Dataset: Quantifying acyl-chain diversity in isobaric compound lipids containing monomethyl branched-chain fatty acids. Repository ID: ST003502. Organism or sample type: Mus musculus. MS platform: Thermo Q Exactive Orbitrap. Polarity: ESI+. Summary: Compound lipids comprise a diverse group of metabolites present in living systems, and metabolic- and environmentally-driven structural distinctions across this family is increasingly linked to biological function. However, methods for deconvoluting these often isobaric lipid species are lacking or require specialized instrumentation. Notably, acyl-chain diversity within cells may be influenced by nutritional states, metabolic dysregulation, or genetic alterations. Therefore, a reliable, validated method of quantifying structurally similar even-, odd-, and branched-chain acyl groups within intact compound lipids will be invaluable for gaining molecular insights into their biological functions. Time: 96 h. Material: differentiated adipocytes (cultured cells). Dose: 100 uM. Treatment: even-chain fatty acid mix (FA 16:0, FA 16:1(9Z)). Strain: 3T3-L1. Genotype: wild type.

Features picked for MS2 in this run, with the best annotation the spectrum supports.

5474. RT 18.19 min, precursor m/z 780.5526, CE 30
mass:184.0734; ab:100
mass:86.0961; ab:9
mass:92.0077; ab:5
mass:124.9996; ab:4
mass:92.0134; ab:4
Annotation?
[M+H]+ of PC 36:5, C44H78NO8P (rule-based lipid annotation). Only the total of carbons and double bonds is known.
Peak formulas, by exact mass: 184.0734 C5H15NO4P+; 124.9996 C2H6O4P+; 86.0961 C5H12N+

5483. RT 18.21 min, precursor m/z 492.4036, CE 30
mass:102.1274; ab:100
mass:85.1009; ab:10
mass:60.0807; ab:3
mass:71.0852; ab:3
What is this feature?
Best ion formula, uncertain: C30H54NO4+.
Peak formulas, by exact mass: 85.1009 C6H13+

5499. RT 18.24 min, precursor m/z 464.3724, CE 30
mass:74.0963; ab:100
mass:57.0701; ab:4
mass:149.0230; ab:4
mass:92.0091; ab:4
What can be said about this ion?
Best ion formula, uncertain: C28H50NO4+.
Peak formulas, by exact mass: 149.0230 C8H5O3+; 74.0963 C4H12N+; 57.0701 C4H9+

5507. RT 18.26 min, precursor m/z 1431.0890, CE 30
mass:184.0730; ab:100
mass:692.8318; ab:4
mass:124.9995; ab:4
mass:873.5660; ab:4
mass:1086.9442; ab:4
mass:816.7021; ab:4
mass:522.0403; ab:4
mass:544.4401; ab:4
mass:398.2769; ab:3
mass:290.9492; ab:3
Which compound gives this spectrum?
No annotation.

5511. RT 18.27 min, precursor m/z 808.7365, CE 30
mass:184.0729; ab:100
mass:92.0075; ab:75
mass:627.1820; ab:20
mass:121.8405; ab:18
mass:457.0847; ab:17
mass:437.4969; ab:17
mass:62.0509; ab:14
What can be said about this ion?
No annotation.

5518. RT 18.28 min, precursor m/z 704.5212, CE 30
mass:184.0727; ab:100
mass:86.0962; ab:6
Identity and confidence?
PC 30:1, C38H74NO8P, [M+H]+; phosphatidylcholine by its class-specific fragments.
Peak formulas, by exact mass: 184.0727 C5H15NO4P+; 86.0962 C5H12N+

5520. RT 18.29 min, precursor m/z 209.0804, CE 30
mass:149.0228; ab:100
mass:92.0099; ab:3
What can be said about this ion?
C11H13O4+; most likely C11H12O4 as [M+H]+. No structure assigned. Likely class: Benzene and substituted derivatives.
Peak formulas, by exact mass: 149.0228 C8H5O3+ loss of C3H8O
Chance of each structure for C11H12O4 [M+H]+: 2-propoxycarbonylbenzoic acid, CCCOC(=O)c1ccccc1C(=O)O: 0.27; none of these: 0.73

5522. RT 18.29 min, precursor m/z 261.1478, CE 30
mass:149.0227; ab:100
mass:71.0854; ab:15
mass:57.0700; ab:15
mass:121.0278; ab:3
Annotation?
Composition C16H21O3+; not identified further. Likely class: Benzene and substituted derivatives.
Peak formulas, by exact mass: 149.0227 C8H5O3+ loss of C8H16; 71.0854 C5H11+ loss of C11H10O3; 57.0700 C4H9+

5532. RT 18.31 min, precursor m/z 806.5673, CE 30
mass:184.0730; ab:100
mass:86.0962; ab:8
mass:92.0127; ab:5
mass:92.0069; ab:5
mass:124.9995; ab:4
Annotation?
[M+H]+ of PC 38:6, C46H80NO8P (rule-based lipid annotation).
Peak formulas, by exact mass: 184.0730 C5H15NO4P+; 86.0962 C5H12N+

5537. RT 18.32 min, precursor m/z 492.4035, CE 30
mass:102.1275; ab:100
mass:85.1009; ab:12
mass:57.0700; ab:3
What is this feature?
Best ion formula, uncertain: C30H54NO4+.
Peak formulas, by exact mass: 85.1009 C6H13+

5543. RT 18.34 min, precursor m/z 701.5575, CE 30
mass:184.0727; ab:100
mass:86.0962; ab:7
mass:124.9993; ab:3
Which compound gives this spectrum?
[M+H]+ of SM 34:2;O2, C39H77N2O6P (rule-based lipid annotation). Sum composition; the individual chains are not resolved.
Peak formulas, by exact mass: 184.0727 C5H15NO4P+; 86.0962 C5H12N+

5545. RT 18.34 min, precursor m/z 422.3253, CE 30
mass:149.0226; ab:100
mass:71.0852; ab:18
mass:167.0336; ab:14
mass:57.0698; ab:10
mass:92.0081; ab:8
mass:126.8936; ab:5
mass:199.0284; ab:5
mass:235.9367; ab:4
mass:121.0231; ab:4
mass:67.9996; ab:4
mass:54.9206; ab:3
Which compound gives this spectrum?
C25H44NO4+; most likely C25H40O4 as [M+NH4]+. No structure assigned. Likely class: Benzene and substituted derivatives.
Peak formulas, by exact mass: 167.0336 C8H7O4+; 149.0226 C8H5O3+; 71.0852 C5H11+; 57.0698 C4H9+

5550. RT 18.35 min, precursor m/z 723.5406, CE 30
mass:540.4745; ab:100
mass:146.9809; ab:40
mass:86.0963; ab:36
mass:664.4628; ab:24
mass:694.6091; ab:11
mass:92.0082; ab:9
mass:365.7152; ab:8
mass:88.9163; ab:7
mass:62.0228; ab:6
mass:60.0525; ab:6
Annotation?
[M+Na]+ of SM 34:2;O2, C39H77N2O6P.
Peak formulas, by exact mass: 146.9809 C2H5NaO4P+; 86.0963 C5H12N+; 62.0228 CH4NO2+

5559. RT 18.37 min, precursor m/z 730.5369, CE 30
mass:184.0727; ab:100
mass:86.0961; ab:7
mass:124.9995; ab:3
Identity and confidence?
Composition C40H77NO8P+; not identified further. Likely class: Glycerophospholipids.
Peak formulas, by exact mass: 184.0727 C5H15NO4P+; 86.0961 C5H12N+

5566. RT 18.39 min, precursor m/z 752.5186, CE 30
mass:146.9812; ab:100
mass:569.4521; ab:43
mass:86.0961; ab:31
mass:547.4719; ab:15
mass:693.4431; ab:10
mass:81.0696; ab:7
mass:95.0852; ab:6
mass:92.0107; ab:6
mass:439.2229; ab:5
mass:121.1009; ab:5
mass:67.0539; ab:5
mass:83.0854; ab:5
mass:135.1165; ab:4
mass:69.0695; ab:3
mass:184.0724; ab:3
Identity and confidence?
Composition C40H76NNaO8P+; not identified further. Likely class: Glycerophospholipids.
Peak formulas, by exact mass: 693.4431 C37H67NaO8P+ loss of C3H9N; 547.4719 C35H63O4+; 146.9812 C2H5NaO4P+; 135.1165 C10H15+; 121.1009 C9H13+; 95.0852 C7H11+; 92.0107 C3H3NNaO+; 86.0961 C5H12N+; 83.0854 C6H11+; 81.0696 C6H9+; 67.0539 C5H7+

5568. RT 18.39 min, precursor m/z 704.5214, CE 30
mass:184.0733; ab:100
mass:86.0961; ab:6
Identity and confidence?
Level 3: PC 30:1 | C38H74NO8P | [M+H]+.
Peak formulas, by exact mass: 184.0733 C5H15NO4P+; 86.0961 C5H12N+

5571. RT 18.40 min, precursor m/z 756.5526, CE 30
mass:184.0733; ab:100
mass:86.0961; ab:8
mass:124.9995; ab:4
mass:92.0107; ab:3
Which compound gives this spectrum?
[M+H]+ of PC 34:3, C42H78NO8P (rule-based lipid annotation). Only the total of carbons and double bonds is known.
Peak formulas, by exact mass: 184.0733 C5H15NO4P+; 86.0961 C5H12N+

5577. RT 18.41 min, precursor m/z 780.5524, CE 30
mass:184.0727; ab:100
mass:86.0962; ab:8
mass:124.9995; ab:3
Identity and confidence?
[M+H]+ of PC 36:5, C44H78NO8P (rule-based lipid annotation). Sum composition; the individual chains are not resolved.
Peak formulas, by exact mass: 184.0727 C5H15NO4P+; 86.0962 C5H12N+
